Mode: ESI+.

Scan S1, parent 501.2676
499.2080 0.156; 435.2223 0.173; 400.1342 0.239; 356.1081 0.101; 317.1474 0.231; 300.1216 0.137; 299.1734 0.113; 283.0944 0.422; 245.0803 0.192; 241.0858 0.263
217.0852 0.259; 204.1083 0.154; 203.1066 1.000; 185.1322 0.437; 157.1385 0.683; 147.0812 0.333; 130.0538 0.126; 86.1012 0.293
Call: Ion C21H37N6O8+, likely [M+H]+ of C21H36N6O8; structure open. Likely class: Polypeptides. Estimated probability 0.90. RT = 1.7 min.
Chance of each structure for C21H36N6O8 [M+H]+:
- CC(C)CC(NC(=O)C(C)N)C(=O)NC(CC(N)=O)C(=O)N1CCCC1C(=O)NC(CO)C(=O)O (in silico): 0.07
- CCC(C)C(NC(=O)C(C)N)C(=O)NC(CC(N)=O)C(=O)N1CCCC1C(=O)NC(CO)C(=O)O (in silico): 0.04
- other: 0.89

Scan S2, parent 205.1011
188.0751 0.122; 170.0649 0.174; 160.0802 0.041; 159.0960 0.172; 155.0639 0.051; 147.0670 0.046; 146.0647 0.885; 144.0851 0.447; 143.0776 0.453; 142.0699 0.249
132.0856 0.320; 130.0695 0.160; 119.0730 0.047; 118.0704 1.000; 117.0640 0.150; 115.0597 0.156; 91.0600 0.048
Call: Formula C8H16N2O2S ([M+H]+), rings plus double bonds: 2. No structure assigned. RT = 1.8 min

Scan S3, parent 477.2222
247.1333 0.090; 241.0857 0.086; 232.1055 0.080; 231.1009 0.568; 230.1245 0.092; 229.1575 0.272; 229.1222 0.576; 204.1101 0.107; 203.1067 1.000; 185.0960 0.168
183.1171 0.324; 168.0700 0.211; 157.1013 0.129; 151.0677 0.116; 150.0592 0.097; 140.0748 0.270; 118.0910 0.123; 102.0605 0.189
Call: Ion C19H33N4O10+, likely [M+H]+ of C19H32N4O10; structure open. Likely class: Polypeptides. Estimated probability 0.95. RT = 1.8 min.
Chance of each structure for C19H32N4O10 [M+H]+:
- CC(C)C(NC(=O)C(CCC(=O)O)NC(=O)C(CCC(=O)O)NC(=O)C(N)C(C)O)C(=O)O (in silico): 0.14
- other: 0.86

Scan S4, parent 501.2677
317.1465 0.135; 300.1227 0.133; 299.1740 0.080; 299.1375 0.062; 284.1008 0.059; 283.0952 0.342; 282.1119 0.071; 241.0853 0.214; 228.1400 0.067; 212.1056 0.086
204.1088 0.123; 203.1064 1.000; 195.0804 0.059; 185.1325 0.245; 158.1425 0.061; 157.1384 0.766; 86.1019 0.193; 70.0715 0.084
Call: Ion C21H37N6O8+, likely [M+H]+ of C21H36N6O8; structure open. Likely class: Polypeptides. Estimated probability 0.97. RT = 2.0 min.
Chance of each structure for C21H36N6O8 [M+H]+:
- CC(C)CC(NC(=O)C(C)N)C(=O)NC(CC(N)=O)C(=O)N1CCCC1C(=O)NC(CO)C(=O)O (in silico): 0.07
- CCC(C)C(NC(=O)C(C)N)C(=O)NC(CC(N)=O)C(=O)N1CCCC1C(=O)NC(CO)C(=O)O (in silico): 0.04
- other: 0.89

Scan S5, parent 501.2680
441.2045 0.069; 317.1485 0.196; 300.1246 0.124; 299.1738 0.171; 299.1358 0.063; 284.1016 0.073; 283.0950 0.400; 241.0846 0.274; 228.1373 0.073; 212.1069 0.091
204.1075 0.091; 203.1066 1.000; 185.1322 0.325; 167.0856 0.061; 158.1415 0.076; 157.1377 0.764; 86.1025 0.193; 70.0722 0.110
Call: Ion C21H37N6O8+, likely [M+H]+ of C21H36N6O8; structure open. Likely class: Polypeptides. Estimated probability 0.98. RT = 2.1 min.
Chance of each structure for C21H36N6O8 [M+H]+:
- CC(C)CC(NC(=O)C(C)N)C(=O)NC(CC(N)=O)C(=O)N1CCCC1C(=O)NC(CO)C(=O)O (in silico): 0.07
- CCC(C)C(NC(=O)C(C)N)C(=O)NC(CC(N)=O)C(=O)N1CCCC1C(=O)NC(CO)C(=O)O (in silico): 0.04
- other: 0.89

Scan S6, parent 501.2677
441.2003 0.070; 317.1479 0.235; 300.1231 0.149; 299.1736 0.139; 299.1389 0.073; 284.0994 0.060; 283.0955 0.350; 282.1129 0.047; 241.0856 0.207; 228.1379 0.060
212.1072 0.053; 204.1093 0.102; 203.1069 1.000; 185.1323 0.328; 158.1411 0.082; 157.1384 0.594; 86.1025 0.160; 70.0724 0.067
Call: Ion C21H37N6O8+, likely [M+H]+ of C21H36N6O8; structure open. Likely class: Polypeptides. Estimated probability 0.99. RT = 2.2 min.
Chance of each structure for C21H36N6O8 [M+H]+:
- CC(C)CC(NC(=O)C(C)N)C(=O)NC(CC(N)=O)C(=O)N1CCCC1C(=O)NC(CO)C(=O)O (in silico): 0.07
- CCC(C)C(NC(=O)C(C)N)C(=O)NC(CC(N)=O)C(=O)N1CCCC1C(=O)NC(CO)C(=O)O (in silico): 0.04
- other: 0.89

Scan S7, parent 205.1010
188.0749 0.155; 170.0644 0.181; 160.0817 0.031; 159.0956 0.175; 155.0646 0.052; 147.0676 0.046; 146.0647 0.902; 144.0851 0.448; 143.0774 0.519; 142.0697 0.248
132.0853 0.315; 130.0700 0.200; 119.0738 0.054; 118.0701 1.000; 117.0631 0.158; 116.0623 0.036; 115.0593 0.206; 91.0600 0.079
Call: Formula C8H16N2O2S ([M+H]+), rings plus double bonds: 2. No structure assigned. RT = 2.2 min

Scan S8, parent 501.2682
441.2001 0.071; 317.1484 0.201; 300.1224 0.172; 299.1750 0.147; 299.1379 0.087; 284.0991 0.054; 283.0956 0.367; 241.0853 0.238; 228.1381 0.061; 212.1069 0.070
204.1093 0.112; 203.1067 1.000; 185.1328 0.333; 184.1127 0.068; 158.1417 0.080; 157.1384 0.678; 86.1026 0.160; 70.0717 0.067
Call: Ion C21H37N6O8+, likely [M+H]+ of C21H36N6O8; structure open. Likely class: Polypeptides. Estimated probability 0.99. RT = 2.3 min.
Chance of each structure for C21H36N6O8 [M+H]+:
- CC(C)CC(NC(=O)C(C)N)C(=O)NC(CC(N)=O)C(=O)N1CCCC1C(=O)NC(CO)C(=O)O (in silico): 0.07
- CCC(C)C(NC(=O)C(C)N)C(=O)NC(CC(N)=O)C(=O)N1CCCC1C(=O)NC(CO)C(=O)O (in silico): 0.04
- other: 0.89

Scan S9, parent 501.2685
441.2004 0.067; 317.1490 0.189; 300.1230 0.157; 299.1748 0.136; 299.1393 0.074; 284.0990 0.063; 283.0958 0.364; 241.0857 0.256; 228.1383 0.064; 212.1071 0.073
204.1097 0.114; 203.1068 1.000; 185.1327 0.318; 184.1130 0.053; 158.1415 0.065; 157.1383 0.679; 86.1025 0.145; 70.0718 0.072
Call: Ion C21H37N6O8+, likely [M+H]+ of C21H36N6O8; structure open. Likely class: Polypeptides. Estimated probability 0.99. RT = 2.3 min.
Chance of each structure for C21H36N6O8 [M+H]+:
- CC(C)CC(NC(=O)C(C)N)C(=O)NC(CC(N)=O)C(=O)N1CCCC1C(=O)NC(CO)C(=O)O (in silico): 0.07
- CCC(C)C(NC(=O)C(C)N)C(=O)NC(CC(N)=O)C(=O)N1CCCC1C(=O)NC(CO)C(=O)O (in silico): 0.04
- other: 0.89

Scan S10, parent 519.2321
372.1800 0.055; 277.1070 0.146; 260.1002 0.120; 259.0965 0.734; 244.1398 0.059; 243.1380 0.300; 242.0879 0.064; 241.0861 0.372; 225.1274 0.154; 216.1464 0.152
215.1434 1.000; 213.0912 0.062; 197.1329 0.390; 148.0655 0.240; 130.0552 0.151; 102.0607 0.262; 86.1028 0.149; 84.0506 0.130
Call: Ion C21H35N4O11+, likely [M+H]+ of C21H34N4O11; structure open. Likely class: Polypeptides. Estimated probability 0.95. RT = 2.4 min.
Chance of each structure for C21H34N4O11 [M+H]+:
- CC(C)CC(NC(=O)C(N)CCC(=O)O)C(=O)NC(CCC(=O)O)C(=O)NC(CCC(=O)O)C(=O)O (in silico): 0.15
- other: 0.85

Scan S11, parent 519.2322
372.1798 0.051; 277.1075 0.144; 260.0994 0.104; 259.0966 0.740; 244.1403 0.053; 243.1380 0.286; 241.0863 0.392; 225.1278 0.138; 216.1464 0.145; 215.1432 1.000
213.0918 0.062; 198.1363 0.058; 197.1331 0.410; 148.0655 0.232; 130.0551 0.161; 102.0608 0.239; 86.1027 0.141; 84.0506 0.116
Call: Ion C21H35N4O11+, likely [M+H]+ of C21H34N4O11; structure open. Likely class: Polypeptides. Estimated probability 0.95. RT = 2.4 min.
Chance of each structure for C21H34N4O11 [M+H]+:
- CC(C)CC(NC(=O)C(N)CCC(=O)O)C(=O)NC(CCC(=O)O)C(=O)NC(CCC(=O)O)C(=O)O (in silico): 0.15
- other: 0.85

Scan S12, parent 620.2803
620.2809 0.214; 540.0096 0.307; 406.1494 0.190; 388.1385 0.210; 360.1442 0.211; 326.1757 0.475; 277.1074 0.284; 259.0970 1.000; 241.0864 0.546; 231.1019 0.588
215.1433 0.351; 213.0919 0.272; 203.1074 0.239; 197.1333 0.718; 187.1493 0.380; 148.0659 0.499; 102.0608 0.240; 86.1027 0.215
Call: Ion C25H42N5O13+, likely [M+H]+ of C25H41N5O13; structure open. Likely class: Polypeptides. Estimated probability 0.96. RT = 2.5 min

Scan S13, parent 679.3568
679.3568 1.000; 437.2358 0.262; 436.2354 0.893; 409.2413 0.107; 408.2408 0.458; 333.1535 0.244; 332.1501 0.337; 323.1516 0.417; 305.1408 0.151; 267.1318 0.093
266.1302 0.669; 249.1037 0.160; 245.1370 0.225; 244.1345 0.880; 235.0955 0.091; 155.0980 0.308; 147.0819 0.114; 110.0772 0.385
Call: Ion C29H47N10O9+, likely [M+H]+ of C29H46N10O9; structure open. Likely class: Polypeptides. Estimated probability 0.95. RT = 2.6 min.
Chance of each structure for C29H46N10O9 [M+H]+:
- CC(C)CC(NC(=O)CNC(=O)C(CCC(N)=O)NC(=O)C(N)Cc1cnc[nH]1)C(=O)N1CCCC1C(=O)NC(CCC(N)=O)C(=O)O: 0.46
- CCC(C)C(NC(=O)CNC(=O)C(CCC(N)=O)NC(=O)C(N)Cc1cnc[nH]1)C(=O)N1CCCC1C(=O)NC(CCC(N)=O)C(=O)O (in silico): 0.05
- other: 0.49

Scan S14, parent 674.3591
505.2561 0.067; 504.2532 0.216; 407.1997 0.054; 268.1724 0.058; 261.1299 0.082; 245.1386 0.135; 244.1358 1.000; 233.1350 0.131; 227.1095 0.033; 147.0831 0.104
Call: Ion C32H48N7O9+, likely [M+H]+ of C32H47N7O9; structure open. Estimated probability 0.98. RT = 2.8 min.
Chance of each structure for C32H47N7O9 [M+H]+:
- CC(N)C(=O)NC(C(=O)N1CCCC1C(=O)NC(Cc1ccc(O)cc1)C(=O)N1CCCC1C(=O)NC(CCC(N)=O)C(=O)O)C(C)C: 0.45
- other: 0.55

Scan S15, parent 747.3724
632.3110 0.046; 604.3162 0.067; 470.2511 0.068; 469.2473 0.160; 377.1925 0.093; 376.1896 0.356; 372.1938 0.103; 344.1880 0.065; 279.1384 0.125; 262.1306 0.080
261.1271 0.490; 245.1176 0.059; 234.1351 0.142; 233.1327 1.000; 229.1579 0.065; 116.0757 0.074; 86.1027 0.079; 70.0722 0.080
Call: Ion C39H51N6O9+, likely [M+H]+ of C39H50N6O9; structure open. Likely class: Polypeptides. Estimated probability 0.94. RT = 4.0 min

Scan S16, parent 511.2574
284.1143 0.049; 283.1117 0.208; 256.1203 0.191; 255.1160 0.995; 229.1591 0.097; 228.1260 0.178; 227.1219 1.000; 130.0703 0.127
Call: Ion C27H35N4O6+, likely [M+H]+ of C27H34N4O6; structure open. Estimated probability 0.95. RT = 4.1 min

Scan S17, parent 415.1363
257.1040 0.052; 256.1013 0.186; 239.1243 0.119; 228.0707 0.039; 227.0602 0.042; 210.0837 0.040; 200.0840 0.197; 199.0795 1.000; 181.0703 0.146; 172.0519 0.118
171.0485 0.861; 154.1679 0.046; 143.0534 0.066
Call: Level 2: nafcillin | C21H22N2O5S | [M+H]+ | O=C1C(NC(=O)c2c(OCC)ccc3ccccc23)C2SC(C)(C)C(C(=O)O)N12. Compound class: Organic acids and derivatives / Carboxylic acids and derivatives. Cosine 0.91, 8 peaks. RT = 4.7 min

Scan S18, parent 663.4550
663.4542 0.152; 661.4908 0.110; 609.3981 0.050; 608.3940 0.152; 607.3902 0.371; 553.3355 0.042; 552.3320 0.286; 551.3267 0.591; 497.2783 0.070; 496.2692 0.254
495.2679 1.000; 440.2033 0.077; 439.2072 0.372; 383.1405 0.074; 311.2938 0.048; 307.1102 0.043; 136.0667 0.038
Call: Tris(2,4-di-tert-butylphenyl)phosphate, C42H63O4P, [M+H]+, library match (level 2). SMILES CC(C)(C)c1ccc(OP(=O)(Oc2ccc(C(C)(C)C)cc2C(C)(C)C)Oc2ccc(C(C)(C)C)cc2C(C)(C)C)c(C(C)(C)C)c1. Belongs to Organic phosphoric acids and derivatives. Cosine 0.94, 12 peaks. RT = 7.5 min

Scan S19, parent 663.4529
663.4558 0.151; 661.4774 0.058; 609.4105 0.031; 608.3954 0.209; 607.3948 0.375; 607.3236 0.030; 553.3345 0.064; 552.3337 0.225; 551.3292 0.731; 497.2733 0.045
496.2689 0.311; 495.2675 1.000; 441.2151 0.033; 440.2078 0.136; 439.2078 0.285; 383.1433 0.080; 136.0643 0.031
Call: Level 2: Tris(2,4-di-tert-butylphenyl)phosphate | C42H63O4P | [M+H]+ | CC(C)(C)c1ccc(OP(=O)(Oc2ccc(C(C)(C)C)cc2C(C)(C)C)Oc2ccc(C(C)(C)C)cc2C(C)(C)C)c(C(C)(C)C)c1. Belongs to Organic acids and derivatives > Organic phosphoric acids and derivatives. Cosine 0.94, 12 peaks. RT = 7.5 min

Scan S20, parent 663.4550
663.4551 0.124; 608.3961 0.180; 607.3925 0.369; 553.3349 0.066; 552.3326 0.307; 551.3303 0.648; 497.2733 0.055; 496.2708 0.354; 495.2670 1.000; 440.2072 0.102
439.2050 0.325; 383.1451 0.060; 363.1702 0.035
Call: Neutral formula C42H63O4P ([M+H]+); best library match Tris(2,4-di-tert-butylphenyl)phosphate, SMILES CC(C)(C)c1ccc(OP(=O)(Oc2ccc(C(C)(C)C)cc2C(C)(C)C)Oc2ccc(C(C)(C)C)cc2C(C)(C)C)c(C(C)(C)C)c1. Compound class: Organic acids and derivatives / Organic phosphoric acids and derivatives. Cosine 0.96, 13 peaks. RT = 7.7 min

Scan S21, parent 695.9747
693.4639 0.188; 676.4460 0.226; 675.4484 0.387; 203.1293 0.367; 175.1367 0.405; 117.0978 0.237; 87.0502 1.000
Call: No annotation. RT = 7.9 min

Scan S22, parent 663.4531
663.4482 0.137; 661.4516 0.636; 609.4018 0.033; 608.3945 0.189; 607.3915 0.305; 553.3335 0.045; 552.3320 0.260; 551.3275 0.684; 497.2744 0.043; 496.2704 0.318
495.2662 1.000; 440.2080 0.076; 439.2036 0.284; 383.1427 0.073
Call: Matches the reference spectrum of Tris(2,4-di-tert-butylphenyl)phosphate. Formula C42H63O4P, ion [M+H]+, structure c1c(C(C)(C)C)ccc(OP(=O)(Oc2ccc(C(C)(C)C)cc2C(C)(C)C)Oc2ccc(C(C)(C)C)cc2C(C)(C)C)c1C(C)(C)C. (Organic phosphoric acids and derivatives). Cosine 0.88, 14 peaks. RT = 8.0 min

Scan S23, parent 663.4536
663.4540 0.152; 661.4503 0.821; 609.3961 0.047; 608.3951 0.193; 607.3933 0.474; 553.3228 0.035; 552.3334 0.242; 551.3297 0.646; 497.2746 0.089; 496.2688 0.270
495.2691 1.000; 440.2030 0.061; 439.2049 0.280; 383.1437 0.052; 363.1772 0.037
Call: [M+H]+, C42H63O4P, CC(C)(C)c1ccc(OP(=O)(Oc2ccc(C(C)(C)C)cc2C(C)(C)C)Oc2ccc(C(C)(C)C)cc2C(C)(C)C)c(C(C)(C)C)c1, Tris(2,4-di-tert-butylphenyl)phosphate [level 2]. Belongs to Organic acids and derivatives / Organic phosphoric acids and derivatives. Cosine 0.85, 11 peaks. RT = 8.0 min

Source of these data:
Species: Staphylococcus aureus
Instrument: maXis
Preparation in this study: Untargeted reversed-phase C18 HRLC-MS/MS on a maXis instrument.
Method: RP-C18 untargeted LC-MS/MS, maXis
Medium: RPMI
Dataset: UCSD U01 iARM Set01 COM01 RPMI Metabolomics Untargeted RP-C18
